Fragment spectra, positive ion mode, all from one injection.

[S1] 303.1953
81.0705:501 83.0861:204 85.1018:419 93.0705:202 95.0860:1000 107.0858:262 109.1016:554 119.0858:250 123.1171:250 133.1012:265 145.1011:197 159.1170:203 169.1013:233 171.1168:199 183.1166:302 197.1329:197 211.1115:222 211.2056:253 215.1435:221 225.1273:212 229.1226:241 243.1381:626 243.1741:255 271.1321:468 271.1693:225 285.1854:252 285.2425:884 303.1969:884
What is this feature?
Ion formula C19H27O3+; adduct and structure open. Confidence 1.00. Observed at 10.1 min.
Peak formulas, by exact mass: 81.0705 C6H9+; 83.0861 C6H11+; 85.1018 C6H13+; 93.0705 C7H9+; 95.0860 C7H11+; 107.0858 C8H11+ (C11H16O3 lost); 109.1016 C8H13+ (C11H14O3 lost); 119.0858 C9H11+ (C10H16O3 lost); 123.1171 C9H15+ (C10H12O3 lost); 133.1012 C10H13+ (C9H14O3 lost); 145.1011 C11H13+ (C8H14O3 lost); 159.1170 C12H15+ (C7H12O3 lost); 169.1013 C13H13+ (C6H14O3 lost); 171.1168 C13H15+ (C6H12O3 lost); 183.1166 C14H15+ (C5H12O3 lost); 197.1329 C15H17+ (C4H10O3 lost); 215.1435 C15H19O+ (C4H8O2 lost); 225.1273 C16H17O+ (C3H10O2 lost); 229.1226 C15H17O2+ (C4H10O lost); 243.1381 C16H19O2+ (C3H8O lost); 243.1741 C17H23O+ (C2H4O2 lost); 271.1693 C18H23O2+ (CH4O lost); 285.1854 C19H25O2+ (H2O lost); 303.1969 C19H27O3+ (precursor)

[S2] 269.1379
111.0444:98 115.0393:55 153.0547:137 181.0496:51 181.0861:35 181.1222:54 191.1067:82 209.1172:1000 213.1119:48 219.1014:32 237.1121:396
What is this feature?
Ion formula C14H21O5+; adduct and structure open. Confidence 1.00. Observed at 10.1 min.
Peak formulas, by exact mass: 111.0444 C6H7O2+ (C8H14O3 lost); 115.0393 C5H7O3+ (C9H14O2 lost); 153.0547 C8H9O3+ (C6H12O2 lost); 181.0496 C9H9O4+ (C5H12O lost); 181.1222 C11H17O2+ (C3H4O3 lost); 191.1067 C12H15O2+ (C2H6O3 lost); 209.1172 C12H17O3+ (C2H4O2 lost); 213.1119 C11H17O4+ (C3H4O lost); 237.1121 C13H17O4+ (CH4O lost)

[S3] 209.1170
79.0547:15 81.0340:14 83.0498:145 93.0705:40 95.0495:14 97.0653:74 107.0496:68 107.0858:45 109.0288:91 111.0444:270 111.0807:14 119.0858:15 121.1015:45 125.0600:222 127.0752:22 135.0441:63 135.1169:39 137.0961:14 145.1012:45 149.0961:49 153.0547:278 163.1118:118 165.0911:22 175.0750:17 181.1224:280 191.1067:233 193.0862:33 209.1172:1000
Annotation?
Ion formula C12H17O3+; adduct and structure open. Confidence 1.00. May be an in-source fragment of S2. Observed at 10.1 min.
Peak formulas, by exact mass: 79.0547 C6H7+ (C6H10O3 lost); 81.0340 C5H5O+ (C7H12O2 lost); 83.0498 C5H7O+ (C7H10O2 lost); 93.0705 C7H9+ (C5H8O3 lost); 95.0495 C6H7O+ (C6H10O2 lost); 97.0653 C6H9O+ (C6H8O2 lost); 107.0496 C7H7O+ (C5H10O2 lost); 107.0858 C8H11+ (C4H6O3 lost); 109.0288 C6H5O2+ (C6H12O lost); 111.0444 C6H7O2+ (C6H10O lost); 111.0807 C7H11O+ (C5H6O2 lost); 119.0858 C9H11+ (C3H6O3 lost); 121.1015 C9H13+ (C3H4O3 lost); 125.0600 C7H9O2+ (C5H8O lost); 127.0752 C7H11O2+ (C5H6O lost); 135.0441 C8H7O2+ (C4H10O lost); 135.1169 C10H15+ (C2H2O3 lost); 137.0961 C9H13O+ (C3H4O2 lost); 145.1012 C11H13+ (CH2O2 + H2O lost); 149.0961 C10H13O+ (C2H4O2 lost); 153.0547 C8H9O3+ (C4H8 lost); 163.1118 C11H15O+ (CH2O2 lost); 165.0911 C10H13O2+ (C2H4O lost); 175.0750 C11H11O2+ (CH6O lost); 181.1224 C11H17O2+ (CO lost); 191.1067 C12H15O2+ (H2O lost); 193.0862 C11H13O3+ (CH4 lost); 209.1172 C12H17O3+ (precursor)

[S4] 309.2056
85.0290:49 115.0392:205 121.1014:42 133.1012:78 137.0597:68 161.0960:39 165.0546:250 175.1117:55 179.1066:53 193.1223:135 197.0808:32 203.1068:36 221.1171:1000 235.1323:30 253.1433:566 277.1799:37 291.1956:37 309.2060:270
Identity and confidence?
Ion formula C18H29O4+; adduct and structure open. Confidence 0.99. Observed at 10.1 min.
Peak formulas, by exact mass: 85.0290 C4H5O2+; 115.0392 C5H7O3+ (C13H22O lost); 121.1014 C9H13+ (C9H16O4 lost); 133.1012 C10H13+ (C8H16O4 lost); 137.0597 C8H9O2+ (C10H20O2 lost); 165.0546 C9H9O3+ (C9H20O lost); 175.1117 C12H15O+ (C6H14O3 lost); 179.1066 C11H15O2+ (C7H14O2 lost); 193.1223 C12H17O2+ (C6H12O2 lost); 221.1171 C13H17O3+ (C5H12O lost); 253.1433 C14H21O4+ (C4H8 lost); 309.2060 C18H29O4+ (precursor)

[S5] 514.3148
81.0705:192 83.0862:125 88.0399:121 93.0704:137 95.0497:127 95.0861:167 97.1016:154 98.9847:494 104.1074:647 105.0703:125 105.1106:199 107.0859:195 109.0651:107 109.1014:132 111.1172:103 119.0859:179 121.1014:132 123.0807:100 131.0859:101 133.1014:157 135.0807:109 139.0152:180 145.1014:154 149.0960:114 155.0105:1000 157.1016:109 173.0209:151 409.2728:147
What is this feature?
Ion C23H49NO9P+, likely [M+H]+ of C23H48NO9P; structure open. Likely class: Glycerophospholipids. Confidence 0.96. Observed at 10.1 min.
Peak formulas, by exact mass: 81.0705 C6H9+; 83.0862 C6H11+; 88.0399 C3H6NO2+; 93.0704 C7H9+; 95.0497 C6H7O+; 95.0861 C7H11+; 97.1016 C7H13+; 98.9847 H4O4P+; 104.1074 C5H14NO+; 105.0703 C8H9+; 107.0859 C8H11+; 109.0651 C7H9O+; 109.1014 C8H13+; 111.1172 C8H15+; 119.0859 C9H11+; 121.1014 C9H13+; 123.0807 C8H11O+; 131.0859 C10H11+; 133.1014 C10H13+; 135.0807 C9H11O+; 139.0152 C3H8O4P+; 145.1014 C11H13+; 149.0960 C10H13O+; 155.0105 C3H8O5P+; 157.1016 C12H13+; 173.0209 C3H10O6P+; 409.2728 C20H42O6P+ (C3H7NO3 lost)

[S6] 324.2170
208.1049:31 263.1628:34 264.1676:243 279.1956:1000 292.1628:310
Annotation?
Ion formula C18H30NO4+; adduct and structure open. Confidence 0.99. Observed at 10.1 min.
Peak formulas, by exact mass: 279.1956 C17H27O3+ (CH3NO lost)

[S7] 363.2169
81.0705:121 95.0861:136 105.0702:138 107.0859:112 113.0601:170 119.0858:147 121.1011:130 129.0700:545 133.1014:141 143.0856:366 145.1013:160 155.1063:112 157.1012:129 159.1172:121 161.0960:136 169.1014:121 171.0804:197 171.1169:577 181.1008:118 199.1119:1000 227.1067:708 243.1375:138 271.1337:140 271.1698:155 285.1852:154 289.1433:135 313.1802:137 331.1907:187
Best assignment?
Ion formula C21H31O5+; adduct and structure open. Confidence 0.99. Observed at 10.2 min.
Peak formulas, by exact mass: 81.0705 C6H9+; 95.0861 C7H11+; 105.0702 C8H9+; 107.0859 C8H11+; 113.0601 C6H9O2+; 119.0858 C9H11+; 121.1011 C9H13+; 129.0700 C10H9+; 133.1014 C10H13+; 143.0856 C11H11+; 145.1013 C11H13+; 155.1063 C9H15O2+; 157.1012 C12H13+; 159.1172 C12H15+; 161.0960 C11H13O+; 169.1014 C13H13+ (C8H18O5 lost); 171.0804 C12H11O+ (C9H20O4 lost); 171.1169 C13H15+ (C8H16O5 lost); 181.1008 C14H13+ (C7H18O5 lost); 199.1119 C14H15O+ (C7H16O4 lost); 271.1698 C18H23O2+ (C3H8O3 lost); 285.1852 C19H25O2+ (C2H6O3 lost); 289.1433 C17H21O4+ (C4H10O lost); 313.1802 C20H25O3+ (CH6O2 lost); 331.1907 C20H27O4+ (CH4O lost)

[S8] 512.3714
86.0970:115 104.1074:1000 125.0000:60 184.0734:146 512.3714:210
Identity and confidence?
Ion formula C25H55NO7P+; adduct and structure open. Likely class: Glycerophospholipids. Confidence 0.99. Observed at 10.2 min.
Peak formulas, by exact mass: 86.0970 C5H12N+; 104.1074 C5H14NO+; 125.0000 C2H6O4P+; 184.0734 C5H15NO4P+; 512.3714 C25H55NO7P+ (precursor)

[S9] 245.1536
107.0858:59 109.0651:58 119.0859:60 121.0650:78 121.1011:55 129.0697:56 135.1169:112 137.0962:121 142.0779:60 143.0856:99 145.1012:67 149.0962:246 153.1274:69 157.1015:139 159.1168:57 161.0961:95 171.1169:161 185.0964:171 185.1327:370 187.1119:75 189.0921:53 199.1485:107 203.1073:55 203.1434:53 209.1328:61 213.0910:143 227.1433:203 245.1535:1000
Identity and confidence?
Ion formula C16H21O2+; adduct and structure open. Confidence 1.00. Observed at 10.2 min.
Peak formulas, by exact mass: 107.0858 C8H11+ (C8H10O2 lost); 109.0651 C7H9O+ (C9H12O lost); 119.0859 C9H11+ (C7H10O2 lost); 121.0650 C8H9O+ (C8H12O lost); 121.1011 C9H13+ (C7H8O2 lost); 129.0697 C10H9+ (C6H12O2 lost); 135.1169 C10H15+ (C6H6O2 lost); 137.0962 C9H13O+ (C7H8O lost); 142.0779 C11H10+•; 143.0856 C11H11+ (C5H10O2 lost); 145.1012 C11H13+ (C5H8O2 lost); 149.0962 C10H13O+ (C6H8O lost); 153.1274 C10H17O+ (C6H4O lost); 157.1015 C12H13+ (C4H8O2 lost); 159.1168 C12H15+ (C4H6O2 lost); 161.0961 C11H13O+ (C5H8O lost); 171.1169 C13H15+ (C3H6O2 lost); 185.0964 C13H13O+ (C3H8O lost); 185.1327 C14H17+ (C2H4O2 lost); 187.1119 C13H15O+ (C3H6O lost); 189.0921 C12H13O2+ (C4H8 lost); 199.1485 C15H19+ (CH2O2 lost); 203.1073 C13H15O2+ (C3H6 lost); 203.1434 C14H19O+ (C2H2O lost); 209.1328 C16H17+ (2 H2O lost); 227.1433 C16H19O+ (H2O lost); 245.1535 C16H21O2+ (precursor)

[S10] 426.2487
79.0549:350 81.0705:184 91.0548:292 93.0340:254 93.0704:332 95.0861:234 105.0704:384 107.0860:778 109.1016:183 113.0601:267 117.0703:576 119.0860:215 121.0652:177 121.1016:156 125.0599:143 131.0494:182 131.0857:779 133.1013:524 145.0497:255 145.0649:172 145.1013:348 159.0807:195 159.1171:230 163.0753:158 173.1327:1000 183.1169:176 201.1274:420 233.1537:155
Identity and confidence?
Ion C22H36NO7+, likely [M+NH4]+ of C22H32O7; structure open. Confidence 0.99. Observed at 10.2 min.
Peak formulas, by exact mass: 79.0549 C6H7+; 81.0705 C6H9+; 91.0548 C7H7+; 93.0340 C6H5O+; 93.0704 C7H9+; 95.0861 C7H11+; 105.0704 C8H9+; 107.0860 C8H11+; 109.1016 C8H13+; 113.0601 C6H9O2+; 117.0703 C9H9+; 119.0860 C9H11+; 121.0652 C8H9O+; 121.1016 C9H13+; 125.0599 C7H9O2+; 131.0494 C9H7O+; 131.0857 C10H11+; 133.1013 C10H13+; 145.0497 C6H9O4+; 145.0649 C10H9O+; 145.1013 C11H13+; 159.0807 C11H11O+; 159.1171 C12H15+; 163.0753 C10H11O2+; 173.1327 C13H17+; 183.1169 C14H15+; 201.1274 C14H17O+; 233.1537 C15H21O2+ (C7H15NO5 lost)

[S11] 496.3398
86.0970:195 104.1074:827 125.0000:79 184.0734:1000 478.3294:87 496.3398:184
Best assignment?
Lipid: LPC 16:0 (C24H50NO7P, [M+H]+). Observed at 10.3 min.
Peak formulas, by exact mass: 86.0970 C5H12N+; 104.1074 C5H14NO+; 125.0000 C2H6O4P+; 184.0734 C5H15NO4P+; 478.3294 C24H49NO6P+ (H2O lost); 496.3398 C24H51NO7P+ (precursor)

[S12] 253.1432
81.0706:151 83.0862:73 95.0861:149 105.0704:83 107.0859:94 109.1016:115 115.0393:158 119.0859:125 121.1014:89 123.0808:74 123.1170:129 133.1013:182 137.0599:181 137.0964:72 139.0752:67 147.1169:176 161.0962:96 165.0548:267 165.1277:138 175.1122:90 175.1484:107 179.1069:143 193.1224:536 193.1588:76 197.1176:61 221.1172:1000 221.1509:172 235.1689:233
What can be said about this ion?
Ion formula C14H21O4+; adduct and structure open. Confidence 0.99. Observed at 10.3 min.
Peak formulas, by exact mass: 81.0706 C6H9+ (C8H12O4 lost); 83.0862 C6H11+ (C8H10O4 lost); 95.0861 C7H11+ (C7H10O4 lost); 105.0704 C8H9+ (C6H12O4 lost); 107.0859 C8H11+ (C6H10O4 lost); 109.1016 C8H13+ (C6H8O4 lost); 115.0393 C5H7O3+ (C9H14O lost); 119.0859 C9H11+ (C5H10O4 lost); 121.1014 C9H13+ (C5H8O4 lost); 123.0808 C8H11O+ (C6H10O3 lost); 123.1170 C9H15+ (C5H6O4 lost); 133.1013 C10H13+ (C4H8O4 lost); 137.0599 C8H9O2+ (C6H12O2 lost); 137.0964 C9H13O+ (C5H8O3 lost); 139.0752 C8H11O2+ (C6H10O2 lost); 147.1169 C11H15+ (C3H6O4 lost); 161.0962 C11H13O+ (C3H8O3 lost); 165.0548 C9H9O3+ (C5H12O lost); 165.1277 C11H17O+ (C3H4O3 lost); 175.1122 C12H15O+ (C2H6O3 lost); 175.1484 C13H19+ (CH2O4 lost); 179.1069 C11H15O2+ (C3H6O2 lost); 193.1224 C12H17O2+ (C2H4O2 lost); 197.1176 C11H17O3+ (C3H4O lost); 221.1172 C13H17O3+ (CH4O lost)

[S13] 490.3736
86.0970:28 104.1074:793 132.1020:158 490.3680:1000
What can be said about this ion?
No confident match or formula. Observed at 10.3 min.

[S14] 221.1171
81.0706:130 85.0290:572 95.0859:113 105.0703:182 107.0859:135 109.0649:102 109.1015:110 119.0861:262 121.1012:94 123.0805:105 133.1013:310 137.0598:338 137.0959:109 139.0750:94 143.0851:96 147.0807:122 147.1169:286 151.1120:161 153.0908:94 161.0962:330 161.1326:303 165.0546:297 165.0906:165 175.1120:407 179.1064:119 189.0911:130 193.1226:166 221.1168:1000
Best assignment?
Ion formula C13H17O3+; adduct and structure open. Confidence 1.00. Observed at 10.3 min.
Peak formulas, by exact mass: 81.0706 C6H9+ (C7H8O3 lost); 85.0290 C4H5O2+ (C9H12O lost); 95.0859 C7H11+ (C6H6O3 lost); 105.0703 C8H9+ (C5H8O3 lost); 107.0859 C8H11+ (C5H6O3 lost); 109.0649 C7H9O+ (C6H8O2 lost); 109.1015 C8H13+ (C5H4O3 lost); 119.0861 C9H11+ (C4H6O3 lost); 121.1012 C9H13+ (C4H4O3 lost); 123.0805 C8H11O+ (C5H6O2 lost); 133.1013 C10H13+ (C3H4O3 lost); 137.0598 C8H9O2+ (C5H8O lost); 137.0959 C9H13O+ (C4H4O2 lost); 139.0750 C8H11O2+ (C5H6O lost); 143.0851 C11H11+ (C2H6O3 lost); 147.0807 C10H11O+ (C3H6O2 lost); 147.1169 C11H15+ (C2H2O3 lost); 151.1120 C10H15O+ (C3H2O2 lost); 153.0908 C9H13O2+ (C4H4O lost); 161.0962 C11H13O+ (C2H4O2 lost); 165.0546 C9H9O3+ (C4H8 lost); 165.0906 C10H13O2+ (C3H4O lost); 175.1120 C12H15O+ (CH2O2 lost); 179.1064 C11H15O2+ (C2H2O lost); 189.0911 C12H13O2+ (CH4O lost); 193.1226 C12H17O2+ (CO lost); 221.1168 C13H17O3+ (precursor)

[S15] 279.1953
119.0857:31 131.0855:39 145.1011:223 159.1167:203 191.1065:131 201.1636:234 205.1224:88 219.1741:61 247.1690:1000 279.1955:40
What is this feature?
Ion formula C17H27O3+; adduct and structure open. Confidence 1.00. Observed at 10.3 min.
Peak formulas, by exact mass: 145.1011 C11H13+ (C6H14O3 lost); 159.1167 C12H15+ (C5H12O3 lost); 191.1065 C12H15O2+ (C5H12O lost); 201.1636 C15H21+ (C2H6O3 lost); 205.1224 C13H17O2+ (C4H10O lost); 219.1741 C15H23O+ (C2H4O2 lost); 247.1690 C16H23O2+ (CH4O lost); 279.1955 C17H27O3+ (precursor)

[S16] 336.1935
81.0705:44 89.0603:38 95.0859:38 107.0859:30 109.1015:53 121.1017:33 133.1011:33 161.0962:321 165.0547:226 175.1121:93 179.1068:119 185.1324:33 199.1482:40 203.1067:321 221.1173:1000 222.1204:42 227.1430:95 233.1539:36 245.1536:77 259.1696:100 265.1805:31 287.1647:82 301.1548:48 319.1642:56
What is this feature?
Unassigned. Observed at 10.3 min.

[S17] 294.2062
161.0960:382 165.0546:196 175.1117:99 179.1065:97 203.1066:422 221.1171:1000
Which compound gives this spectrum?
Ion formula C17H28NO3+; adduct and structure open. Likely class: Benzene and substituted derivatives. Confidence 1.00. Observed at 10.3 min.
Peak formulas, by exact mass: 161.0960 C11H13O+ (C6H15NO2 lost); 165.0546 C9H9O3+ (C8H19N lost); 175.1117 C12H15O+ (C5H13NO2 lost); 179.1065 C11H15O2+ (C6H13NO lost); 221.1171 C13H17O3+ (C4H11N lost)

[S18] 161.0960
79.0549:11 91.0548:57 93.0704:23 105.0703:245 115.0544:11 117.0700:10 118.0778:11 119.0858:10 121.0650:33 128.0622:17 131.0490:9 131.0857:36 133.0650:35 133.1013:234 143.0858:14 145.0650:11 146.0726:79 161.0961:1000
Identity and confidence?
Level 3: related to the [M+H]+ ion of 4-Phenyl-3-buten-2-one, CC(=O)C=Cc1ccccc1, with +CH2 (+14.0157 Da). Ion C11H13O+, neutral C11H12O. Probably one more CH2 (methylated form or homolog); the site is not known. The formula is firmer than the structure. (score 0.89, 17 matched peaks) May be an in-source fragment of S14. Observed at 10.3 min.
Peak formulas, by exact mass: 79.0549 C6H7+ (C5H6O lost); 91.0548 C7H7+ (C4H6O lost); 93.0704 C7H9+ (C4H4O lost); 105.0703 C8H9+ (C3H4O lost); 115.0544 C9H7+ (C2H6O lost); 117.0700 C9H9+ (C2H4O lost); 119.0858 C9H11+ (C2H2O lost); 121.0650 C8H9O+ (C3H4 lost); 131.0490 C9H7O+ (C2H6 lost); 131.0857 C10H11+ (CH2O lost); 133.1013 C10H13+ (CO lost); 143.0858 C11H11+ (H2O lost); 145.0650 C10H9O+ (CH4 lost); 146.0726 C10H10O+•; 161.0961 C11H13O+ (precursor)

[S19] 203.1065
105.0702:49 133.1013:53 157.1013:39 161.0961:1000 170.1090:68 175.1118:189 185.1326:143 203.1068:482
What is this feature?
Ion formula C13H15O2+; adduct and structure open. Confidence 1.00. Observed at 10.3 min.
Peak formulas, by exact mass: 105.0702 C8H9+ (C5H6O2 lost); 133.1013 C10H13+ (C3H2O2 lost); 161.0961 C11H13O+ (C2H2O lost); 175.1118 C12H15O+ (CO lost); 203.1068 C13H15O2+ (precursor)

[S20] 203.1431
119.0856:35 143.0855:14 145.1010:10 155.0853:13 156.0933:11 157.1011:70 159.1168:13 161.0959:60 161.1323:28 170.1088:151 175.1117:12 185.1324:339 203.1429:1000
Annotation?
Ion formula C14H19O+; adduct and structure open. Confidence 1.00. Observed at 10.4 min.
Peak formulas, by exact mass: 119.0856 C9H11+ (C5H8O lost); 143.0855 C11H11+ (C3H8O lost); 157.1011 C12H13+ (C2H6O lost); 161.0959 C11H13O+ (C3H6 lost); 161.1323 C12H17+ (C2H2O lost); 170.1088 C13H14+•; 185.1324 C14H17+ (H2O lost); 203.1429 C14H19O+ (precursor)

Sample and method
Source given for the study: environmental samples
MS platform: Q Exactive
Preparation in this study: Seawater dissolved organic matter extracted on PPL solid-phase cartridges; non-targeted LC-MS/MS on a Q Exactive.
Extract: PPL solid-phase extraction
Setting: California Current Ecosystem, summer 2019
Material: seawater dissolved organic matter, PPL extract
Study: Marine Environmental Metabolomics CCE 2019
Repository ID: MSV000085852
